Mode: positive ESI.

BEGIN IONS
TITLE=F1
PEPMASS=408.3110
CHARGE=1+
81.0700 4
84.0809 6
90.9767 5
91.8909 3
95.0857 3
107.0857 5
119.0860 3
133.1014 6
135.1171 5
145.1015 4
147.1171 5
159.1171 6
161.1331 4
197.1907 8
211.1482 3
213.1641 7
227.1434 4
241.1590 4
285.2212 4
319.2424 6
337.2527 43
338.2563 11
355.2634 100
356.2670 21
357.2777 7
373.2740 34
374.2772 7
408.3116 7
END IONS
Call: Composition C24H42NO4+; not identified further. Class: Steroids and steroid derivatives. RT = 5.0 min.
Annotated peaks: 107.0857: C8H11+; 133.1014: C10H13+; 135.1171: C10H15+; 147.1171: C11H15+; 159.1171: C12H15+; 161.1331: C12H17+; 197.1907: C13H25O+; 213.1641: C16H21+ loss of C8H21NO4; 319.2424: C24H31+ loss of H11NO4; 337.2527: C24H33O+ loss of H9NO3; 355.2634: C24H35O2+ loss of 2 H2O + NH3; 373.2740: C24H37O3+ loss of H2O + NH3; 408.3116: C24H42NO4+ precursor

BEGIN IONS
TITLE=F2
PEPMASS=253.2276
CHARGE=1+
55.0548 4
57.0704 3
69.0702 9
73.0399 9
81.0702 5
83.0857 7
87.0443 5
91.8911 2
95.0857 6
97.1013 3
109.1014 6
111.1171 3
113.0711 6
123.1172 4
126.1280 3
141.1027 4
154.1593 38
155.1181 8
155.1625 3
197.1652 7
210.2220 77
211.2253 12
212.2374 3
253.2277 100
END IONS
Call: Ion formula probably C15H29N2O+. RT = 5.2 min.
Annotated peaks: 55.0548: C4H7+ loss of C11H22N2O; 69.0702: C5H9+ loss of C10H20N2O; 73.0399: C2H5N2O+ loss of C13H24; 81.0702: C6H9+ loss of C9H20N2O; 83.0857: C6H11+ loss of C9H18N2O; 95.0857: C7H11+ loss of C8H18N2O; 97.1013: C7H13+ loss of C8H16N2O; 109.1014: C8H13+ loss of C7H16N2O; 113.0711: C5H9N2O+ loss of C10H20; 123.1172: C9H15+ loss of C6H14N2O; 141.1027: C7H13N2O+ loss of C8H16; 154.1593: C10H20N+ loss of C5H9NO; 155.1181: C8H15N2O+ loss of C7H14; 197.1652: C11H21N2O+ loss of C4H8; 210.2220: C14H28N+ loss of HNCO; 253.2277: C15H29N2O+ precursor

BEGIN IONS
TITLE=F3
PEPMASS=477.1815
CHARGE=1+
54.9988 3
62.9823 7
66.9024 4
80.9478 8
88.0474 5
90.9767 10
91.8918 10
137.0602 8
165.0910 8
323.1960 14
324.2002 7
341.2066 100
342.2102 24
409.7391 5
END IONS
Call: No confident match or formula. RT = 5.4 min

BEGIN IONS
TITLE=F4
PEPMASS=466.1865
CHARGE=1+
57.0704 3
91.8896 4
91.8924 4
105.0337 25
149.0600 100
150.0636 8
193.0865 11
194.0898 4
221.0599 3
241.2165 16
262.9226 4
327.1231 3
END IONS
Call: Not annotated. RT = 5.8 min

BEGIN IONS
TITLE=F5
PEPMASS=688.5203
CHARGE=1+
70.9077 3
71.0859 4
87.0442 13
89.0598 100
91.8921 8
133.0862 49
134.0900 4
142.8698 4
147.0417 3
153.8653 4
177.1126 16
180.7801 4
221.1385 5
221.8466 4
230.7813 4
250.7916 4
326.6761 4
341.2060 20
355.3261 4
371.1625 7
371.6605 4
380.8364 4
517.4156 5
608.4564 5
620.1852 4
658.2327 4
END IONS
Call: Composition C34H74NO12+; not identified further. RT = 5.9 min.
Annotated peaks: 87.0442: C4H7O2+; 89.0598: C4H9O2+; 133.0862: C6H13O3+; 177.1126: C8H17O4+; 221.1385: C10H21O5+

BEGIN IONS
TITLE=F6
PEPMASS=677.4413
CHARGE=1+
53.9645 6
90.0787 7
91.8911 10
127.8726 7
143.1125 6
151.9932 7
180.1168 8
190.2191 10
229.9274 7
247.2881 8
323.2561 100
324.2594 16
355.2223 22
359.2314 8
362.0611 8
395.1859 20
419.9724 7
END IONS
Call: Unassigned. RT = 6.0 min

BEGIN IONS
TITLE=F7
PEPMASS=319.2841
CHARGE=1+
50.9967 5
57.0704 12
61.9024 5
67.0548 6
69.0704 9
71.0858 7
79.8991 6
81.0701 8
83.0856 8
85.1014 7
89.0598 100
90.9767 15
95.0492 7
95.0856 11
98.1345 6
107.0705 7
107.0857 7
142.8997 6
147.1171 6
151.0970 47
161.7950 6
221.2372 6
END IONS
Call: Formula C18H38O4, ion [M+H]+. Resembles Triethylene Glycol Monododecyl Ether (CCCCCCCCCCCCOCCOCCOCCO) but not peak for peak; possibly an isomer. The spectrum does not place double bonds or branches. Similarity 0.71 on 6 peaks. RT = 6.0 min.
Annotated peaks: 57.0704: C4H9+; 71.0858: C5H11+; 85.1014: C6H13+; 107.0705: C4H11O3+; 151.0970: C6H15O4+ loss of C12H24

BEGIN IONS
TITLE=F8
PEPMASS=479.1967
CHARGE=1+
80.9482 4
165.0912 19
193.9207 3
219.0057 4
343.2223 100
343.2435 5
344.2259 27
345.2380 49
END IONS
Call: Not annotated. RT = 6.1 min

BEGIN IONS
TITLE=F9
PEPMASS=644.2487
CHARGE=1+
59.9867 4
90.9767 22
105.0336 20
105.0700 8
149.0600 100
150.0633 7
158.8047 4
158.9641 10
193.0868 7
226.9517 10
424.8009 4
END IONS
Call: Unassigned. RT = 6.3 min

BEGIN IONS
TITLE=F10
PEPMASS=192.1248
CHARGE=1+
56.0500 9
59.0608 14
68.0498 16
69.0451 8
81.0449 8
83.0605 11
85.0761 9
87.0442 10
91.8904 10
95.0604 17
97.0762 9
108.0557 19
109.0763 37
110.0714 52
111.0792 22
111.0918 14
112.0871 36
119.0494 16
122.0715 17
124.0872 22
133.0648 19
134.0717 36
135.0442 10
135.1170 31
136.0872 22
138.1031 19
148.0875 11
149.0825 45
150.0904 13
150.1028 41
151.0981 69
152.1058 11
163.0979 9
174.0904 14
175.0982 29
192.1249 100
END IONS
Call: Composition C9H14N5+; not identified further. RT = 7.4 min.
Annotated peaks: 56.0500: C3H6N+ loss of C6H8N4; 59.0608: C2H7N2+ loss of C7H7N3; 68.0498: C4H6N+ loss of C5H8N4; 69.0451: C3H5N2+ loss of C6H9N3; 81.0449: C4H5N2+ loss of C5H9N3; 83.0605: C4H7N2+ loss of C5H7N3; 85.0761: C4H9N2+ loss of C5H5N3; 95.0604: C5H7N2+ loss of C4H7N3; 97.0762: C5H9N2+ loss of C4H5N3; 108.0557: C5H6N3+ loss of C4H8N2; 109.0763: C6H9N2+ loss of C3H5N3; 110.0714: C5H8N3+ loss of C4H6N2; 111.0918: C6H11N2+ loss of C3H3N3; 112.0871: C5H10N3+ loss of C4H4N2; 122.0715: C6H8N3+ loss of C3H6N2; 124.0872: C6H10N3+ loss of C3H4N2; 134.0717: C7H8N3+ loss of C2H6N2; 136.0872: C7H10N3+ loss of C2H4N2; 138.1031: C7H12N3+ loss of C2H2N2; 148.0875: C8H10N3+ loss of CH4N2; 149.0825: C7H9N4+ loss of C2H5N; 150.0904: C7H10N4+•; 150.1028: C8H12N3+ loss of CH2N2; 151.0981: C7H11N4+ loss of C2H3N; 163.0979: C8H11N4+ loss of CH3N; 174.0904: C9H10N4+•; 175.0982: C9H11N4+ loss of NH3; 192.1249: C9H14N5+ precursor

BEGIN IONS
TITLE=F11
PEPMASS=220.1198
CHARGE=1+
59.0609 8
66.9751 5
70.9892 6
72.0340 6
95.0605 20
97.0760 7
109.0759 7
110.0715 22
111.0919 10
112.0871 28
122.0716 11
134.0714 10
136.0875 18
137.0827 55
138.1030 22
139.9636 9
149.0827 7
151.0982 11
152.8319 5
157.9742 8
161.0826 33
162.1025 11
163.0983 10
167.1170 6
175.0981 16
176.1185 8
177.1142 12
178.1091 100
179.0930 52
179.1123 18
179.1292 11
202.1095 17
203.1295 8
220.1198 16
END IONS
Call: Ion formula probably C10H14N5O+. RT = 7.5 min.
Annotated peaks: 59.0609: C2H7N2+ loss of C8H7N3O; 95.0605: C5H7N2+ loss of C5H7N3O; 97.0760: C5H9N2+ loss of C5H5N3O; 109.0759: C6H9N2+ loss of C4H5N3O; 110.0715: C5H8N3+ loss of C5H6N2O; 111.0919: C6H11N2+ loss of C4H3N3O; 112.0871: C5H10N3+ loss of C5H4N2O; 122.0716: C6H8N3+ loss of C4H6N2O; 134.0714: C7H8N3+ loss of C3H6N2O; 136.0875: C7H10N3+ loss of C3H4N2O; 137.0827: C6H9N4+ loss of C4H5NO; 138.1030: C7H12N3+ loss of C3H2N2O; 149.0827: C7H9N4+ loss of C3H5NO; 151.0982: C7H11N4+ loss of C3H3NO; 161.0826: C8H9N4+ loss of C2H5NO; 162.1025: C9H12N3+ loss of CH2N2O; 163.0983: C8H11N4+ loss of C2H3NO; 175.0981: C9H11N4+ loss of CH3NO; 178.1091: C8H12N5+ loss of C2H2O; 179.0930: C8H11N4O+ loss of C2H3N; 202.1095: C10H12N5+ loss of H2O; 220.1198: C10H14N5O+ precursor

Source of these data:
Organism or sample type: Homo sapiens
MS platform: Q Exactive
Study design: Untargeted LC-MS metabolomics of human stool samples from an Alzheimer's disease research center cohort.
Run details: material: stool
Dataset: U19 Stanford ADRC Samples
Tags: metabolomics, stool samples
